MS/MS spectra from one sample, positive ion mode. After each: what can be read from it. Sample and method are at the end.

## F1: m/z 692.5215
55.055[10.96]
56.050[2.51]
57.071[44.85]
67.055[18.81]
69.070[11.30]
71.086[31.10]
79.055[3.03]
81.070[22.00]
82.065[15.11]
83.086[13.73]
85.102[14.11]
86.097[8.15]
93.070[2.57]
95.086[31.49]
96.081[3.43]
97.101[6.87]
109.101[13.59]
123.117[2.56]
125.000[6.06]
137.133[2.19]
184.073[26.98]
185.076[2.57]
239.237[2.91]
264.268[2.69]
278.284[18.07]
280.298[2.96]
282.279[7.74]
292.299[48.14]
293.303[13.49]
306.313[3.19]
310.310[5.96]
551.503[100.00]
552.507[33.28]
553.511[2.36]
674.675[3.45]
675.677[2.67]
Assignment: Ion formula C37H75NO8P+; adduct and structure open. Likely class: Glycerophospholipids. Estimated probability 1.00. It comes off at 4.0 min.
Fragment ions: 55.055: C4H7+; 57.071: C4H9+; 67.055: C5H7+; 69.070: C5H9+; 71.086: C5H11+; 81.070: C6H9+; 82.065: C5H8N+; 83.086: C6H11+; 85.102: C6H13+; 86.097: C5H12N+; 95.086: C7H11+; 97.101: C7H13+; 109.101: C8H13+; 125.000: C2H6O4P+; 184.073: C5H15NO4P+; 278.284: C19H36N+; 282.279: C18H36NO+; 551.503: C35H67O4+

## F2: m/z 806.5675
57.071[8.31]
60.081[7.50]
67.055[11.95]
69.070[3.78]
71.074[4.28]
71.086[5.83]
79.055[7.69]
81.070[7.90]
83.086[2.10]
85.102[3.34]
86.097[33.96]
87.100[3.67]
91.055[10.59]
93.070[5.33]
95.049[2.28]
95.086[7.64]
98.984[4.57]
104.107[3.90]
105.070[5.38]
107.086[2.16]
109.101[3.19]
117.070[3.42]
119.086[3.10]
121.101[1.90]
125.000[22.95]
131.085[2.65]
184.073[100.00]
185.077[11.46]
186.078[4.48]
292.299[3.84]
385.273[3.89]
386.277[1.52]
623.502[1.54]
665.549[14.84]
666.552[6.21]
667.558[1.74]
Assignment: Ion formula C46H81NO8P+; adduct and structure open. Likely class: Glycerophospholipids. Estimated probability 1.00. It comes off at 4.2 min.
Fragment ions: 57.071: C4H9+; 60.081: C3H10N+; 67.055: C5H7+; 71.086: C5H11+; 79.055: C6H7+; 81.070: C6H9+; 86.097: C5H12N+; 91.055: C7H7+; 93.070: C7H9+; 95.086: C7H11+; 98.984: H4O4P+; 105.070: C8H9+; 125.000: C2H6O4P+; 184.073: C5H15NO4P+

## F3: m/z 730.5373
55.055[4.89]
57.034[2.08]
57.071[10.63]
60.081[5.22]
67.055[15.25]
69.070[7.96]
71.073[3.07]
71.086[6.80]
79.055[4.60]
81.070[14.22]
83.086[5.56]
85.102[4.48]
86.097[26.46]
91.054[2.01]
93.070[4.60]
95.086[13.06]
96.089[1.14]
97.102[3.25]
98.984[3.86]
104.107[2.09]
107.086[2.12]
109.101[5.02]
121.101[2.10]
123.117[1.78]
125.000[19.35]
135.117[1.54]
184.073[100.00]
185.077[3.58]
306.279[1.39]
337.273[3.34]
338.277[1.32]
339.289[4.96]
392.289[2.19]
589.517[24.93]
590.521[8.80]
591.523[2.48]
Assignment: Ion formula C40H77NO8P+; adduct and structure open. Estimated probability 1.00. It comes off at 3.9 min.
Fragment ions: 55.055: C4H7+; 57.071: C4H9+; 60.081: C3H10N+; 67.055: C5H7+; 69.070: C5H9+; 71.086: C5H11+; 79.055: C6H7+; 81.070: C6H9+; 83.086: C6H11+; 85.102: C6H13+; 86.097: C5H12N+; 93.070: C7H9+; 95.086: C7H11+; 109.101: C8H13+; 125.000: C2H6O4P+; 184.073: C5H15NO4P+

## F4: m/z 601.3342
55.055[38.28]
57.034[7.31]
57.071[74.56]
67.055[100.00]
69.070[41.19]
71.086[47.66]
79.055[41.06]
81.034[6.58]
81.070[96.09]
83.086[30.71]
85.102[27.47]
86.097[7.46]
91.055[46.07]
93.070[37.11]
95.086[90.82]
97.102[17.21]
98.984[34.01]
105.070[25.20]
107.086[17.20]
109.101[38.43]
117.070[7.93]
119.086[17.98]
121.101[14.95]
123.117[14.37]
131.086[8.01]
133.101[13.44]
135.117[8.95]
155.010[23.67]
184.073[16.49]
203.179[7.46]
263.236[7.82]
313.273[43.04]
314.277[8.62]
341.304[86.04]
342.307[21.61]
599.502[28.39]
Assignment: [M+H]+ of LPI 18:0, C27H53O12P. Estimated probability 0.92. It comes off at 3.2 min.
Fragment ions: 55.055: C4H7+; 57.034: C3H5O+; 57.071: C4H9+; 67.055: C5H7+; 69.070: C5H9+; 71.086: C5H11+; 79.055: C6H7+; 81.034: C5H5O+; 81.070: C6H9+; 83.086: C6H11+; 85.102: C6H13+; 91.055: C7H7+; 93.070: C7H9+; 95.086: C7H11+; 97.102: C7H13+; 98.984: H4O4P+; 105.070: C8H9+; 107.086: C8H11+; 109.101: C8H13+; 117.070: C9H9+; 119.086: C9H11+; 121.101: C9H13+; 123.117: C9H15+; 131.086: C10H11+; 133.101: C10H13+; 135.117: C10H15+; 155.010: C3H8O5P+; 184.073: C9H12O4+•; 203.179: C15H23+; 263.236: C18H31O+

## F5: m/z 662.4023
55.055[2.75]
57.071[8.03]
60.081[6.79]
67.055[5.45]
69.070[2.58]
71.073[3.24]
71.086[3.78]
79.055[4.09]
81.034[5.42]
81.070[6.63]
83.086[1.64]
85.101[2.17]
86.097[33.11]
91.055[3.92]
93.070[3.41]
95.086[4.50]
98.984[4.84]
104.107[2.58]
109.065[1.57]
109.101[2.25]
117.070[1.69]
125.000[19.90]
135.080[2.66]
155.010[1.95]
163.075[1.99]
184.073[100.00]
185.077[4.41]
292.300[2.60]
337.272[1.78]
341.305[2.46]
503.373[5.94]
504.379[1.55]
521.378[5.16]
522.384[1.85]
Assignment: Ion formula C33H61NO10P+; adduct and structure open. Likely class: Glycerophospholipids. Estimated probability 0.93. It comes off at 3.2 min.
Fragment ions: 57.071: C4H9+; 60.081: C3H10N+; 67.055: C5H7+; 79.055: C6H7+; 81.034: C5H5O+; 81.070: C6H9+; 86.097: C5H12N+; 95.086: C7H11+; 98.984: H4O4P+; 125.000: C2H6O4P+; 184.073: C5H15NO4P+; 503.373: C31H51O5+; 521.378: C31H54O4P+

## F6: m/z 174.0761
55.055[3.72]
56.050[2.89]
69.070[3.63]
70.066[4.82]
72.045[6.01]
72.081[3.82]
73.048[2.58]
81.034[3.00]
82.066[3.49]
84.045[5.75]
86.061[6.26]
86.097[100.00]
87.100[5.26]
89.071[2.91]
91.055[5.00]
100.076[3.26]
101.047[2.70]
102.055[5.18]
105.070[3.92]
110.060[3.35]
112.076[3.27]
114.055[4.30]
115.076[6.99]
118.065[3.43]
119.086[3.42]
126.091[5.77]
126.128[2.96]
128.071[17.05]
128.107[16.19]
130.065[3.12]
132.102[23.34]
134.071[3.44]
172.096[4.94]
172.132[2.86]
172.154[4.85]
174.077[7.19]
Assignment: Ion formula C7H12NO4+; adduct and structure open. Estimated probability 0.99. It comes off at 3.5 min.
Fragment ions: 70.066: C4H8N+; 72.045: C3H6NO+; 84.045: C4H6NO+; 86.061: C4H8NO+; 86.097: C5H12N+; 102.055: C4H8NO2+; 114.055: C5H8NO2+; 115.076: C6H11O2+; 128.071: C6H10NO2+; 174.077: C7H12NO4+ precursor

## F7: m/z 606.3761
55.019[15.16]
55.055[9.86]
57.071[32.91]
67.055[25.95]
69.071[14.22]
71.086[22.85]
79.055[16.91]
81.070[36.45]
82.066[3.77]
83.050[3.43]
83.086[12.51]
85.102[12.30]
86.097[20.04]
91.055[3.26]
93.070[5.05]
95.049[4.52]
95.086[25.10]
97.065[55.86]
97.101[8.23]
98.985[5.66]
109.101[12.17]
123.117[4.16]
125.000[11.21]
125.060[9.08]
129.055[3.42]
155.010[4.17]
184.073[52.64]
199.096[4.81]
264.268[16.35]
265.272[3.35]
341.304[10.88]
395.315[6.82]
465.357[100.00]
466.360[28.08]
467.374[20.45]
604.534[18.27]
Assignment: Ion formula C30H57NO9P+; adduct and structure open. Likely class: Glycerophospholipids. Estimated probability 0.98. It comes off at 3.2 min.
Fragment ions: 55.019: C3H3O+; 55.055: C4H7+; 57.071: C4H9+; 67.055: C5H7+; 69.071: C5H9+; 71.086: C5H11+; 79.055: C6H7+; 81.070: C6H9+; 83.086: C6H11+; 85.102: C6H13+; 86.097: C5H12N+; 93.070: C7H9+; 95.049: C6H7O+; 95.086: C7H11+; 97.065: C6H9O+; 97.101: C7H13+; 98.985: H4O4P+; 109.101: C8H13+; 123.117: C9H15+; 125.000: C2H6O4P+; 125.060: C7H9O2+; 155.010: C3H8O5P+; 184.073: C5H15NO4P+; 199.096: C10H15O4+; 465.357: C28H49O5+; 467.374: C28H51O5+

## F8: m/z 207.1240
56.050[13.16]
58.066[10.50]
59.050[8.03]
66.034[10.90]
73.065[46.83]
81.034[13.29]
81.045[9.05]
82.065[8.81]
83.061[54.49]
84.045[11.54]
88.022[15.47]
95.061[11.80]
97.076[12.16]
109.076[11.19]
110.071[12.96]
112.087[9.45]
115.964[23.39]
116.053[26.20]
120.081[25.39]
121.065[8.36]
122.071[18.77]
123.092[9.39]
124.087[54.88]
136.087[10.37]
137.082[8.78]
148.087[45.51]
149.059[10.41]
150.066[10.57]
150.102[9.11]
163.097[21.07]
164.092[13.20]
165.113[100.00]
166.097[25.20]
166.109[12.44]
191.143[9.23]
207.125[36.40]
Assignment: Ion formula C10H15N4O+; adduct and structure open. Estimated probability 0.98. It comes off at 4.3 min.
Fragment ions: 56.050: C3H6N+; 58.066: C3H8N+; 59.050: C3H7O+; 66.034: C4H4N+; 73.065: C4H9O+; 81.034: C5H5O+; 81.045: C4H5N2+; 82.065: C5H8N+; 83.061: C4H7N2+; 84.045: C4H6NO+; 95.061: C5H7N2+; 97.076: C5H9N2+; 109.076: C6H9N2+; 110.071: C5H8N3+; 112.087: C5H10N3+; 120.081: C8H10N+; 121.065: C8H9O+; 122.071: C6H8N3+; 123.092: C7H11N2+; 124.087: C6H10N3+; 136.087: C7H10N3+; 137.082: C6H9N4+; 148.087: C8H10N3+; 149.059: C7H7N3O+•; 150.066: C7H8N3O+; 150.102: C8H12N3+; 163.097: C8H11N4+; 165.113: C8H13N4+; 166.097: C8H12N3O+; 207.125: C10H15N4O+ precursor

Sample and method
Instrument: Q Exactive Plus
Study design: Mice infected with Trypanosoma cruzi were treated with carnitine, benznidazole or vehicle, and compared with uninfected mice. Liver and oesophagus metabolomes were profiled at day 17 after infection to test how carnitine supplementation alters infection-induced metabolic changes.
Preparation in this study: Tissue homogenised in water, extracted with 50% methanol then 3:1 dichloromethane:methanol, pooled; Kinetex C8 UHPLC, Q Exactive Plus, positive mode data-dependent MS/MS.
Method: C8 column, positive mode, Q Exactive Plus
Run type: pooled QC
Data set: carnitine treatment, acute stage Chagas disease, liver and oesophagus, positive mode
